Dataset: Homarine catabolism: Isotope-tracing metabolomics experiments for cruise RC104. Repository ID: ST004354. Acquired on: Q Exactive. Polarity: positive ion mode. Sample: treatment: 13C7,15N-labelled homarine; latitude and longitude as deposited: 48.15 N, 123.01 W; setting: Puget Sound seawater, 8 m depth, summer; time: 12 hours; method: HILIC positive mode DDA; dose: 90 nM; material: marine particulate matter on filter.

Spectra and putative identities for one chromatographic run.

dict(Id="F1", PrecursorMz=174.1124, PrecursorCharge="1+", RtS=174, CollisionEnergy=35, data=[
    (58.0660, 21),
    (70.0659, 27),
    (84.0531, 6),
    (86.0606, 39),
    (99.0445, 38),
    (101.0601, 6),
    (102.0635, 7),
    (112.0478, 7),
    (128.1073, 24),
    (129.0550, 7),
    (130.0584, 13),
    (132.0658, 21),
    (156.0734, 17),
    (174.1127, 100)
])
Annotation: The ion is C8H16NO3+. Confidence 0.99.
Peak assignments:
174.1127 C8H16NO3+ precursor
132.0658 C5H10NO3+ loss of C3H6
129.0550 C6H9O3+ loss of C2H7N
128.1073 C7H14NO+ loss of CH2O2
101.0601 C5H9O2+ loss of C3H7NO
99.0445 C5H7O2+ loss of C3H9NO
86.0606 C4H8NO+ loss of C4H8O2
70.0659 C4H8N+
58.0660 C3H8N+

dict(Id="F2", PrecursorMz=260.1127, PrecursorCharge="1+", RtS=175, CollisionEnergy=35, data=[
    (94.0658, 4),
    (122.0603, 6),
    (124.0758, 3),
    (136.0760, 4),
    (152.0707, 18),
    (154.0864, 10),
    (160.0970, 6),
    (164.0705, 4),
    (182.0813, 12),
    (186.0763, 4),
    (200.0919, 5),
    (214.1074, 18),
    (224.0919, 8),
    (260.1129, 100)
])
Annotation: C11H18NO6+; most likely C11H17NO6 as [M+H]+. No structure assigned. Likely class: Carboxylic acids and derivatives. Confidence 0.97.
Peak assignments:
260.1129 C11H18NO6+ precursor
224.0919 C11H14NO4+ loss of 2 H2O
214.1074 C10H16NO4+ loss of CH2O2
200.0919 C9H14NO4+ loss of C2H4O2
186.0763 C8H12NO4+ loss of C3H6O2
182.0813 C9H12NO3+ loss of C2H6O3
164.0705 C9H10NO2+ loss of C2H8O4
160.0970 C7H14NO3+
154.0864 C8H12NO2+
152.0707 C8H10NO2+
136.0760 C8H10NO+
124.0758 C7H10NO+
122.0603 C7H8NO+
94.0658 C6H8N+

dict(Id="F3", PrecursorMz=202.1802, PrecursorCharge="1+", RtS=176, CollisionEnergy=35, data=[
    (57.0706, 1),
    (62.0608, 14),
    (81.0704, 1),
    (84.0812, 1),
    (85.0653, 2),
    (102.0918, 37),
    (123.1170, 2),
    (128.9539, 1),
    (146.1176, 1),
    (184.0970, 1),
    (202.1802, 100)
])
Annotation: 4-Hydroxy-1-(2-hydroxyethyl)-2,2,6,6-tetramethylpiperidine, C11H23NO2, [M+H]+, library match (level 2). SMILES C1(O)CC(C)(C)N(CCO)C(C)(C)C1.
Peak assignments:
202.1802 C11H24NO2+ precursor
146.1176 C7H16NO2+ loss of C4H8
123.1170 C9H15+ loss of C2H9NO2
102.0918 C5H12NO+
85.0653 C5H9O+
84.0812 C5H10N+ tetrahydropyridinium (piperidine type)
81.0704 C6H9+
62.0608 C2H8NO+

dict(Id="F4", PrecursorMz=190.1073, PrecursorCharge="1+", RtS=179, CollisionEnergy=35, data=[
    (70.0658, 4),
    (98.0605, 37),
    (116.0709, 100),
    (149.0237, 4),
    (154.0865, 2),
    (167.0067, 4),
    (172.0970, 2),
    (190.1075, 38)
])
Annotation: The ion is C8H16NO4+. Likely class: Carboxylic acids and derivatives. Confidence 1.00.
Peak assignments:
190.1075 C8H16NO4+ precursor
116.0709 C5H10NO2+ loss of C3H6O2
98.0605 C5H8NO+ loss of C3H8O3
70.0658 C4H8N+

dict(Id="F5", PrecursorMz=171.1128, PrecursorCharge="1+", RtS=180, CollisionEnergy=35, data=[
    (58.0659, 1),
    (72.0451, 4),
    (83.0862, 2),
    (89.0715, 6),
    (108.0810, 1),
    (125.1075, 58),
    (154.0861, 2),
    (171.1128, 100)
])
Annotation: C8H15N2O2+; most likely C8H14N2O2 as [M+H]+. No structure assigned. Likely class: Carboxylic acids and derivatives. Confidence 0.85.
Peak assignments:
171.1128 C8H15N2O2+ precursor
125.1075 C7H13N2+ loss of CH2O2
89.0715 C3H9N2O+ loss of C5H6O
72.0451 C3H6NO+ loss of C5H9NO

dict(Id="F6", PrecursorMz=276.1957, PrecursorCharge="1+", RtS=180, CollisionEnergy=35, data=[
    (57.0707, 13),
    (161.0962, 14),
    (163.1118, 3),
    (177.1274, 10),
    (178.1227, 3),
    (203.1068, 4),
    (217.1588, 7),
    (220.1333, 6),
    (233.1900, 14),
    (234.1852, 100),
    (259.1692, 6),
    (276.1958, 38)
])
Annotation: The ion is C17H26NO2+. Confidence 0.93.
Peak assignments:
276.1958 C17H26NO2+ precursor
259.1692 C17H23O2+ loss of NH3
234.1852 C15H24NO+ loss of C2H2O
233.1900 C16H25O+ loss of HNCO
220.1333 C13H18NO2+ loss of C4H8
217.1588 C15H21O+ loss of C2H5NO
203.1068 C13H15O2+ loss of C4H11N
177.1274 C12H17O+ loss of C5H9NO
161.0962 C11H13O+
57.0707 C4H9+
Ranked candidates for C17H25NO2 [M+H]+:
CC(C)(C)c1cc(C2CC(=O)N2)cc(C(C)(C)C)c1O (in silico): 0.10
3-(3,5-ditert-butyl-2-hydroxyphenyl)prop-2-enamide, CC(C)(C)c1cc(C=CC(N)=O)c(O)c(C(C)(C)C)c1: 0.03
something else: 0.87

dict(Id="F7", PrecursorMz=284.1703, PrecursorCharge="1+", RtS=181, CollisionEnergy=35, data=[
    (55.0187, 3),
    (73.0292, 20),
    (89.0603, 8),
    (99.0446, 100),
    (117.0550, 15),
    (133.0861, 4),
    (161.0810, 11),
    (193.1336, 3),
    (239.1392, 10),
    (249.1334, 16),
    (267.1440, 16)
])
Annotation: C11H26NO7+; most likely C11H22O7 as [M+NH4]+. No structure assigned. Confidence 0.99.
Peak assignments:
267.1440 C11H23O7+ loss of NH3
249.1334 C11H21O6+ loss of H2O + NH3
133.0861 C6H13O3+
117.0550 C5H9O3+
99.0446 C5H7O2+
89.0603 C4H9O2+
73.0292 C3H5O2+
Ranked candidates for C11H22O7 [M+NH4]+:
O=C(O)CCOCCOCCOCCOCCO (in silico): 0.10
O=C(CCOCCOCCOCCO)OCCO (in silico): 0.05
something else: 0.85

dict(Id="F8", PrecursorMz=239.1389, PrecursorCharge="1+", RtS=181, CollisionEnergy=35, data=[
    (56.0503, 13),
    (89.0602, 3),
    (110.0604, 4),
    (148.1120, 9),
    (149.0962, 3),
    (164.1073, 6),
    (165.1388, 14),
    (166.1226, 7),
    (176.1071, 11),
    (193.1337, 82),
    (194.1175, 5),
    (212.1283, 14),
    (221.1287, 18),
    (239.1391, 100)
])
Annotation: The ion is C12H19N2O3+. Likely class: Carboxylic acids and derivatives. Confidence 0.98.
Peak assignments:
239.1391 C12H19N2O3+ precursor
221.1287 C12H17N2O2+ loss of H2O
212.1283 C11H18NO3+ loss of HCN
194.1175 C11H16NO2+ loss of CH3NO
193.1337 C11H17N2O+ loss of CH2O2
176.1071 C11H14NO+ loss of CH5NO2
166.1226 C10H16NO+ loss of C2H3NO2
165.1388 C10H17N2+ loss of C2H2O3
164.1073 C10H14NO+ loss of C2H5NO2
148.1120 C10H14N+ loss of C2H5NO3
110.0604 C6H8NO+
56.0503 C3H6N+

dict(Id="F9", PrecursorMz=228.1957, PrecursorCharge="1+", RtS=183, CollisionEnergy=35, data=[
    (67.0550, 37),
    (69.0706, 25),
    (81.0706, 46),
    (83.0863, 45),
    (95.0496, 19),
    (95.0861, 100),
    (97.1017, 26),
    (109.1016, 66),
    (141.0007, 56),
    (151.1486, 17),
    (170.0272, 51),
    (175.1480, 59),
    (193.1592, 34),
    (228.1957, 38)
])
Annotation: The ion is C13H26NO2+. Confidence 1.00.
Peak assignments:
228.1957 C13H26NO2+ precursor
193.1592 C13H21O+ loss of H2O + NH3
175.1480 C13H19+ loss of 2 H2O + NH3
151.1486 C11H19+ loss of C2H7NO2
109.1016 C8H13+
97.1017 C7H13+
95.0861 C7H11+
95.0496 C6H7O+
83.0863 C6H11+
81.0706 C6H9+
69.0706 C5H9+
67.0550 C5H7+

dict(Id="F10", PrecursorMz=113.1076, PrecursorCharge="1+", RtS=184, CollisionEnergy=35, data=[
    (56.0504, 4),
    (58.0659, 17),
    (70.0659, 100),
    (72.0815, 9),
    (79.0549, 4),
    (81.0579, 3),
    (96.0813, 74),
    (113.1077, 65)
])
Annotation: C6H13N2+; most likely C6H12N2 as [M+H]+. No structure assigned. Confidence 0.96.
Peak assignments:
113.1077 C6H13N2+ precursor
96.0813 C6H10N+ loss of NH3
72.0815 C4H10N+ loss of C2H3N
70.0659 C4H8N+ loss of C2H5N
58.0659 C3H8N+ loss of C3H5N
56.0504 C3H6N+ loss of C3H7N

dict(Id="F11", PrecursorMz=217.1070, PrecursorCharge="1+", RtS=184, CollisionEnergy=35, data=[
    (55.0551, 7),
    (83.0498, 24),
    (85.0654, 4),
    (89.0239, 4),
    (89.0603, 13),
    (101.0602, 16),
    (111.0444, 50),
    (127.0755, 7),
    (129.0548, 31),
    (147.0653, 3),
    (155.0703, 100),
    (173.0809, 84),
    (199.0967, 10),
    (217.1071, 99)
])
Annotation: The ion is C10H17O5+. Confidence 0.99.
Peak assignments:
217.1071 C10H17O5+ precursor
199.0967 C10H15O4+ loss of H2O
173.0809 C8H13O4+ loss of C2H4O
155.0703 C8H11O3+ loss of C2H6O2
129.0548 C6H9O3+ loss of C4H8O2
127.0755 C7H11O2+ loss of C3H6O3
111.0444 C6H7O2+
101.0602 C5H9O2+
89.0603 C4H9O2+
85.0654 C5H9O+
83.0498 C5H7O+
55.0551 C4H7+

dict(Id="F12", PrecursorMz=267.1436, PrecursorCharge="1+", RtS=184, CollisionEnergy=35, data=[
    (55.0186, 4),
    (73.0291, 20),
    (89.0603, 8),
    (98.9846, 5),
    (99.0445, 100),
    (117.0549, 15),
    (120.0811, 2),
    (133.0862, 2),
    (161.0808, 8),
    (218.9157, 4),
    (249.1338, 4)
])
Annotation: The ion is C11H23O7+. Confidence 1.00.
Peak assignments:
249.1338 C11H21O6+ loss of H2O
161.0808 C7H13O4+
117.0549 C5H9O3+
99.0445 C5H7O2+
89.0603 C4H9O2+
73.0291 C3H5O2+
55.0186 C3H3O+

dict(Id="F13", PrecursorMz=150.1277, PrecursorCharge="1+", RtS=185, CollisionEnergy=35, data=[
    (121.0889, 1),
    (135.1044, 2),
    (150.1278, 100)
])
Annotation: The ion is C10H16N+. Confidence 1.00.
Peak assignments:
150.1278 C10H16N+ precursor
135.1044 C9H13N+•
121.0889 C8H11N+•

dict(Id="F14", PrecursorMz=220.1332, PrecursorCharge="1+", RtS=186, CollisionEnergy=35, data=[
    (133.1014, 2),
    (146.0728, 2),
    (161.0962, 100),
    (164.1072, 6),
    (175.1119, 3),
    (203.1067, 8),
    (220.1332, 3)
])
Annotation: The ion is C13H18NO2+. Confidence 0.98.
Peak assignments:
220.1332 C13H18NO2+ precursor
203.1067 C13H15O2+ loss of NH3
164.1072 C10H14NO+ loss of C3H4O
161.0962 C11H13O+ loss of C2H5NO

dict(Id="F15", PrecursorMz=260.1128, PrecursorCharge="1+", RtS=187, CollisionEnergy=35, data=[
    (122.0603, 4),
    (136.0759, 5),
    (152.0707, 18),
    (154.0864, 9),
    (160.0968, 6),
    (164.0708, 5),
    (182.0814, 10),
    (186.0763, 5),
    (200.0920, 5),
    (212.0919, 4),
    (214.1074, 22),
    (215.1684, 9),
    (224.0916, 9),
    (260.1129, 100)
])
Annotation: C11H18NO6+; most likely C11H17NO6 as [M+H]+. No structure assigned. Likely class: Carboxylic acids and derivatives. Confidence 0.96.
Peak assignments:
260.1129 C11H18NO6+ precursor
224.0916 C11H14NO4+ loss of 2 H2O
214.1074 C10H16NO4+ loss of CH2O2
212.0919 C10H14NO4+ loss of CH4O2
200.0920 C9H14NO4+ loss of C2H4O2
186.0763 C8H12NO4+ loss of C3H6O2
182.0814 C9H12NO3+ loss of C2H6O3
164.0708 C9H10NO2+ loss of C2H8O4
160.0968 C7H14NO3+
154.0864 C8H12NO2+
152.0707 C8H10NO2+
136.0759 C8H10NO+
122.0603 C7H8NO+

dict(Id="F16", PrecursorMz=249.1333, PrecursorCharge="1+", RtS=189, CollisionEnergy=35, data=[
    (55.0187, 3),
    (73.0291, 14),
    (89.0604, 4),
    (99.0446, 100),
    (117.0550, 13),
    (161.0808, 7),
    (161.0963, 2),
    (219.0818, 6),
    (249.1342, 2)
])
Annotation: The ion is C11H21O6+. Confidence 0.99.
Peak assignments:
249.1342 C11H21O6+ precursor
161.0808 C7H13O4+ loss of C4H8O2
117.0550 C5H9O3+
99.0446 C5H7O2+
73.0291 C3H5O2+
Ranked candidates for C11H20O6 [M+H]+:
2-[2-[2-(2-hydroxyethoxy)ethoxy]ethoxy]ethyl prop-2-enoate, C=CC(=O)OCCOCCOCCOCCO: 0.23
O=C1CCOCCOCCOCCOCCO1 (in silico): 0.04
something else: 0.73

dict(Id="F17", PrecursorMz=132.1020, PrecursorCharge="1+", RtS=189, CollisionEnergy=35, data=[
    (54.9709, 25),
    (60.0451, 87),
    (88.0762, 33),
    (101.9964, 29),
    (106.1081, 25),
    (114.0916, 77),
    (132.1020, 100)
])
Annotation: C6H14NO2+; most likely C6H13NO2 as [M+H]+. No structure assigned. Confidence 0.96.
Peak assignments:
132.1020 C6H14NO2+ precursor
114.0916 C6H12NO+ loss of H2O
88.0762 C4H10NO+ loss of C2H4O
60.0451 C2H6NO+ loss of C4H8O
Ranked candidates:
4-(2-Hydroxyethyl)morpholine, OCCN1CCOCC1 as [M+H]+: 0.43
6-hydroxyhex-4-en-2-one, CC(=O)CC=CCO as [M+NH4]+: 0.04
something else: 0.53

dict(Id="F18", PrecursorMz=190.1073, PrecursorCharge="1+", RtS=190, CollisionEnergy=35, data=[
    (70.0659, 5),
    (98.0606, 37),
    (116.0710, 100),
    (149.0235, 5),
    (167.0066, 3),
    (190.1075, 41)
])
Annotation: The ion is C8H16NO4+. Likely class: Carboxylic acids and derivatives. Confidence 1.00.
Peak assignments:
190.1075 C8H16NO4+ precursor
116.0710 C5H10NO2+ loss of C3H6O2
98.0606 C5H8NO+ loss of C3H8O3
70.0659 C4H8N+

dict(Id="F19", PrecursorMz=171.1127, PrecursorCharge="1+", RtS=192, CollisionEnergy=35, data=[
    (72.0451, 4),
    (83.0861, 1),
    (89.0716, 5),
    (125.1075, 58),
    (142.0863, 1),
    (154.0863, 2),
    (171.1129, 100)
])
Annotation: C8H15N2O2+; most likely C8H14N2O2 as [M+H]+. No structure assigned. Likely class: Carboxylic acids and derivatives. Confidence 0.85.
Peak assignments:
171.1129 C8H15N2O2+ precursor
125.1075 C7H13N2+ loss of CH2O2
89.0716 C3H9N2O+ loss of C5H6O
72.0451 C3H6NO+ loss of C5H9NO

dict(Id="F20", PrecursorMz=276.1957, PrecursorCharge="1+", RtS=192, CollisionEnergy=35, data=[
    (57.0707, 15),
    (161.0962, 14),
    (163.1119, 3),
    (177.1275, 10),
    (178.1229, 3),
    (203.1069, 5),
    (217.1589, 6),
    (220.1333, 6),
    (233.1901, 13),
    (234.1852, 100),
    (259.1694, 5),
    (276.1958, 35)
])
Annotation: The ion is C17H26NO2+. Confidence 0.93.
Peak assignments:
276.1958 C17H26NO2+ precursor
259.1694 C17H23O2+ loss of NH3
234.1852 C15H24NO+ loss of C2H2O
233.1901 C16H25O+ loss of HNCO
220.1333 C13H18NO2+ loss of C4H8
217.1589 C15H21O+ loss of C2H5NO
203.1069 C13H15O2+ loss of C4H11N
177.1275 C12H17O+ loss of C5H9NO
161.0962 C11H13O+
57.0707 C4H9+
Ranked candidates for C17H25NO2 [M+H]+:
CC(C)(C)c1cc(C2CC(=O)N2)cc(C(C)(C)C)c1O (in silico): 0.10
3-(3,5-ditert-butyl-2-hydroxyphenyl)prop-2-enamide, CC(C)(C)c1cc(C=CC(N)=O)c(O)c(C(C)(C)C)c1: 0.03
something else: 0.87

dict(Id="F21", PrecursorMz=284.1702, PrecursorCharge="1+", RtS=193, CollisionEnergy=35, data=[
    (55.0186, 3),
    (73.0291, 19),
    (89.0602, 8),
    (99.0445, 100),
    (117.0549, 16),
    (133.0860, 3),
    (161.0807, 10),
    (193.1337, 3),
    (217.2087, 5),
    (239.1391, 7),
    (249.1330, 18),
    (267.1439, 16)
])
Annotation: The ion is C11H26NO7+. Confidence 1.00.
Peak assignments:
267.1439 C11H23O7+ loss of NH3
117.0549 C5H9O3+
99.0445 C5H7O2+
89.0602 C4H9O2+
73.0291 C3H5O2+

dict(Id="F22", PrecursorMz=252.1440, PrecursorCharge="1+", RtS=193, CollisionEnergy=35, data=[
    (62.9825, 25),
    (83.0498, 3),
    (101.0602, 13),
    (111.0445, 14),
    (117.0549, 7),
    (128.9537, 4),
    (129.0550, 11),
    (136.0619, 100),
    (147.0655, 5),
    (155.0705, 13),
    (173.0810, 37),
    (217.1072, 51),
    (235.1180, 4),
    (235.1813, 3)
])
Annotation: The ion is C10H22NO6+. This ion alone may not settle the call. Confidence 0.98.
Peak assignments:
217.1072 C10H17O5+ loss of H2O + NH3
173.0810 C8H13O4+ loss of C2H9NO2
155.0705 C8H11O3+ loss of C2H11NO3
147.0655 C6H11O4+
129.0550 C6H9O3+
117.0549 C5H9O3+
111.0445 C6H7O2+
101.0602 C5H9O2+

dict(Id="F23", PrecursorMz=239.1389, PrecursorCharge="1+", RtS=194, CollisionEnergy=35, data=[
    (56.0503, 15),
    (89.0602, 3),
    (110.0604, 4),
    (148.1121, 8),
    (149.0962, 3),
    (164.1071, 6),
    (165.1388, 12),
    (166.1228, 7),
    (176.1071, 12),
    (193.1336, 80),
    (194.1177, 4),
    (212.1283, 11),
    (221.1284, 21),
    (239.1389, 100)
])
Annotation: The ion is C12H19N2O3+. Likely class: Carboxylic acids and derivatives. Confidence 0.98.
Peak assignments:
239.1389 C12H19N2O3+ precursor
221.1284 C12H17N2O2+ loss of H2O
212.1283 C11H18NO3+ loss of HCN
194.1177 C11H16NO2+ loss of CH3NO
193.1336 C11H17N2O+ loss of CH2O2
176.1071 C11H14NO+ loss of CH5NO2
166.1228 C10H16NO+ loss of C2H3NO2
165.1388 C10H17N2+ loss of C2H2O3
164.1071 C10H14NO+ loss of C2H5NO2
148.1121 C10H14N+ loss of C2H5NO3
110.0604 C6H8NO+
56.0503 C3H6N+

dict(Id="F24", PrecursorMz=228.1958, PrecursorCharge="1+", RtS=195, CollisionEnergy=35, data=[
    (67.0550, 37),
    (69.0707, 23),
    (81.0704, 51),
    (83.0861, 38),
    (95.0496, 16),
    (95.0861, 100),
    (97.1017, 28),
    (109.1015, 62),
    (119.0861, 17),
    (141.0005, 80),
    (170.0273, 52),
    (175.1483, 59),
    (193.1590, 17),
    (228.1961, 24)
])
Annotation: The ion is C13H26NO2+. Confidence 1.00.
Peak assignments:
228.1961 C13H26NO2+ precursor
193.1590 C13H21O+ loss of H2O + NH3
175.1483 C13H19+ loss of 2 H2O + NH3
119.0861 C9H11+
109.1015 C8H13+
97.1017 C7H13+
95.0861 C7H11+
95.0496 C6H7O+
83.0861 C6H11+
81.0704 C6H9+
69.0707 C5H9+
67.0550 C5H7+

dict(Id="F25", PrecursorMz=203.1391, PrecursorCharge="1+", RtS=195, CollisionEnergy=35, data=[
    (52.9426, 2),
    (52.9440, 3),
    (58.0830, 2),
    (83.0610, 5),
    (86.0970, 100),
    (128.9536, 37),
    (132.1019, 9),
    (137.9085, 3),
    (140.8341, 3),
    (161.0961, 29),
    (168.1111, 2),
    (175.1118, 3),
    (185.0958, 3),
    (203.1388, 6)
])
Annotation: C9H19N2O3+; most likely C9H18N2O3 as [M+H]+. No structure assigned. Likely class: Carboxylic acids and derivatives. Confidence 0.97.
Peak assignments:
203.1388 C9H19N2O3+ precursor
132.1019 C6H14NO2+ loss of C3H5NO
86.0970 C5H12N+
83.0610 C4H7N2+
Ranked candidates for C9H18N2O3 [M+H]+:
Ala-Ile, CCC(C)C(NC(=O)C(C)N)C(=O)O: 0.11
Ala-Leu, CC(C)CC(NC(=O)C(C)N)C(=O)O: 0.06
something else: 0.83

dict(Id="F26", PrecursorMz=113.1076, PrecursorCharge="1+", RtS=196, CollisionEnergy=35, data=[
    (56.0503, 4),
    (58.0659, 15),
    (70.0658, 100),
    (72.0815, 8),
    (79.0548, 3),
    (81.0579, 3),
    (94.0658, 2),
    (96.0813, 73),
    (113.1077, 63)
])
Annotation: C6H13N2+; most likely C6H12N2 as [M+H]+. No structure assigned. Confidence 0.96.
Peak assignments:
113.1077 C6H13N2+ precursor
96.0813 C6H10N+ loss of NH3
72.0815 C4H10N+ loss of C2H3N
70.0658 C4H8N+ loss of C2H5N
58.0659 C3H8N+ loss of C3H5N
56.0503 C3H6N+ loss of C3H7N

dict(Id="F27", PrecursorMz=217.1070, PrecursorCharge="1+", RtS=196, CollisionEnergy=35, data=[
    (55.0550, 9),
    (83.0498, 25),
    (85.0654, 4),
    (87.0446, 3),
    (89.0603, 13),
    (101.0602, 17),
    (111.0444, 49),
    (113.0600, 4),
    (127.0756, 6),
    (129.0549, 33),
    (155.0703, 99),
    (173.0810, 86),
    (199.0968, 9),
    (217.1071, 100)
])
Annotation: The ion is C10H17O5+. Confidence 0.99.
Peak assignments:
217.1071 C10H17O5+ precursor
199.0968 C10H15O4+ loss of H2O
173.0810 C8H13O4+ loss of C2H4O
155.0703 C8H11O3+ loss of C2H6O2
129.0549 C6H9O3+ loss of C4H8O2
127.0756 C7H11O2+ loss of C3H6O3
113.0600 C6H9O2+
111.0444 C6H7O2+
101.0602 C5H9O2+
89.0603 C4H9O2+
83.0498 C5H7O+
55.0550 C4H7+

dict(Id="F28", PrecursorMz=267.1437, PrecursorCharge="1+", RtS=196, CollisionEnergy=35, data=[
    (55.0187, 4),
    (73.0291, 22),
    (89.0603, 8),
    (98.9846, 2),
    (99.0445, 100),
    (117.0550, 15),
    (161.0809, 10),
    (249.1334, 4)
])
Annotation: The ion is C11H23O7+. Confidence 1.00.
Peak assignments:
161.0809 C7H13O4+
117.0550 C5H9O3+
99.0445 C5H7O2+
89.0603 C4H9O2+
73.0291 C3H5O2+
55.0187 C3H3O+

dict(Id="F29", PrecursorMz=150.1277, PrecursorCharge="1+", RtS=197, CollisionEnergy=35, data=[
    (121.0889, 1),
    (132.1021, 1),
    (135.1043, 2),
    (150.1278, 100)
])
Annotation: The ion is C10H16N+. Confidence 0.99.
Peak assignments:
150.1278 C10H16N+ precursor
135.1043 C9H13N+•
121.0889 C8H11N+•

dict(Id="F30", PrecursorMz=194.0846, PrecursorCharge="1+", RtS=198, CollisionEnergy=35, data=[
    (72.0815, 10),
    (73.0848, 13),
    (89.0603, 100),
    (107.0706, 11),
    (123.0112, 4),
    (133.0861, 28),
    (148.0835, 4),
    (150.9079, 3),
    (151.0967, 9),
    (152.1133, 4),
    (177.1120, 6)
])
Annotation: The ion is C7H16NO3S+. Confidence 0.90.
Peak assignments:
133.0861 C6H13O3+ loss of CH3NS
107.0706 C4H11O3+ loss of C3H5NS
89.0603 C4H9O2+
72.0815 C4H10N+

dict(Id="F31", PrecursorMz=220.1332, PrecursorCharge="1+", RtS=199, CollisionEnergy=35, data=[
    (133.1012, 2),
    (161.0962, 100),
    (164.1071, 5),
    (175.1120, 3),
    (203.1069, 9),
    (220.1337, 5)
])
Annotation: The ion is C13H18NO2+. Confidence 0.98.
Peak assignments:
220.1337 C13H18NO2+ precursor
203.1069 C13H15O2+ loss of NH3
164.1071 C10H14NO+ loss of C3H4O
161.0962 C11H13O+ loss of C2H5NO

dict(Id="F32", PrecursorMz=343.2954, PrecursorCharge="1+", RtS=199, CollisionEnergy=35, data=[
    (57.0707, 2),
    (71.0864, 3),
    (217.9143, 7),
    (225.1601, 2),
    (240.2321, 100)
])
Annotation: The ion is C19H39N2O3+. Likely class: Carboxylic acids and derivatives. Confidence 1.00.
Peak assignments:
240.2321 C15H30NO+

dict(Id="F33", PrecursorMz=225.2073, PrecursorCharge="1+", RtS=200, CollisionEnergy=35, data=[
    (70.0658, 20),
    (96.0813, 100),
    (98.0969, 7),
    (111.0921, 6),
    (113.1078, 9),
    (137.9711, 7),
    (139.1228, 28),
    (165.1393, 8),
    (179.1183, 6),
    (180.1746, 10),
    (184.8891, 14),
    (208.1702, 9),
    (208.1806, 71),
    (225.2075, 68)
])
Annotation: C12H25N4+; most likely C12H24N4 as [M+H]+. No structure assigned. Confidence 0.90.
Peak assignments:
225.2075 C12H25N4+ precursor
208.1806 C12H22N3+ loss of NH3
165.1393 C10H17N2+ loss of C2H8N2
139.1228 C8H15N2+ loss of C4H10N2
113.1078 C6H13N2+
111.0921 C6H11N2+
98.0969 C6H12N+
96.0813 C6H10N+
70.0658 C4H8N+
Ranked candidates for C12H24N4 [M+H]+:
CC1CC2NC(C)NC3NC(C)CC(N1)C23: 0.14
5,12-dimethyl-1,4,8,11-tetrazacyclotetradeca-4,11-diene, CC1=NCCNCCC(C)=NCCNCC1: 0.10
CC1CC2NC(C)CC3NC(C)CC(N1)N32: 0.04
something else: 0.72
